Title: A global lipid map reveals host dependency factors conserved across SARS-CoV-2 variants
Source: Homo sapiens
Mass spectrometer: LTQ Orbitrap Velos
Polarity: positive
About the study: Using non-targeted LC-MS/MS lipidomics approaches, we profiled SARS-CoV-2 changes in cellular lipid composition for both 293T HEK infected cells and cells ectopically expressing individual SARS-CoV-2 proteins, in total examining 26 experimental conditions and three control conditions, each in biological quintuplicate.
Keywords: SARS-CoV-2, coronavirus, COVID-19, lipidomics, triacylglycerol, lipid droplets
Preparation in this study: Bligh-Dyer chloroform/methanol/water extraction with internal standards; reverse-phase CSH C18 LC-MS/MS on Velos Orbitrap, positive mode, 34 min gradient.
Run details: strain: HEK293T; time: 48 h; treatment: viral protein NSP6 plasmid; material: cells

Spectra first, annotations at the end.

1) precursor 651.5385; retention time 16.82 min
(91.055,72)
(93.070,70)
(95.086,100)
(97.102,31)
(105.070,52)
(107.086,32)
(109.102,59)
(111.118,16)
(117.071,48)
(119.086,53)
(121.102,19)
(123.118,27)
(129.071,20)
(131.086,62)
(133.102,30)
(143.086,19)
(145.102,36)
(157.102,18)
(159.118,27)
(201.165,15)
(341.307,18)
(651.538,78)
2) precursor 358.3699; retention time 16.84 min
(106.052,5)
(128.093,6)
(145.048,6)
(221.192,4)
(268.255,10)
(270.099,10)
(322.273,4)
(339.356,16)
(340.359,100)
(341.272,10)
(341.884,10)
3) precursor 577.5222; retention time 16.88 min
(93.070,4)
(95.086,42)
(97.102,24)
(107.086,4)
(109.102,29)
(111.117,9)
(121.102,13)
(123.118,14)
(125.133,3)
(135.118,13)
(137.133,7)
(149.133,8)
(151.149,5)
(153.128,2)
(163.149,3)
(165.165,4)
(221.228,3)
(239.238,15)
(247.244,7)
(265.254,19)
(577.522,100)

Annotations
1 (651.5385): Ion C43H71O4+, likely [M+H-H2O]+ of C43H72O5; structure open.
Fragment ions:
m/z 91.055 C7H7+
m/z 93.070 C7H9+
m/z 95.086 C7H11+
m/z 97.102 C7H13+
m/z 105.070 C8H9+
m/z 107.086 C8H11+
m/z 109.102 C8H13+
m/z 111.118 C8H15+
m/z 117.071 C9H9+
m/z 119.086 C9H11+
m/z 121.102 C9H13+
m/z 123.118 C9H15+
m/z 129.071 C10H9+
m/z 131.086 C10H11+
m/z 133.102 C10H13+
m/z 143.086 C11H11+
m/z 145.102 C11H13+
m/z 157.102 C12H13+
m/z 159.118 C12H15+
m/z 201.165 C15H21+
m/z 341.307 C21H41O3+
m/z 651.538 precursor
2 (358.3699): The ion is C22H48NO2+.
Fragment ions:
m/z 340.359 C22H46NO+ (loss of H2O)
3 (577.5222): The ion is C37H69O4+. Estimated probability 1.00.
Fragment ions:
m/z 93.070 C7H9+
m/z 95.086 C7H11+
m/z 97.102 C7H13+
m/z 107.086 C8H11+
m/z 109.102 C8H13+
m/z 111.117 C8H15+
m/z 121.102 C9H13+
m/z 123.118 C9H15+
m/z 125.133 C9H17+
m/z 135.118 C10H15+
m/z 137.133 C10H17+
m/z 149.133 C11H17+
m/z 151.149 C11H19+
m/z 153.128 C10H17O+
m/z 163.149 C12H19+
m/z 165.165 C12H21+
m/z 221.228 C16H29+
m/z 239.238 C16H31O+
m/z 247.244 C18H31+
m/z 265.254 C18H33O+
m/z 577.522 precursor
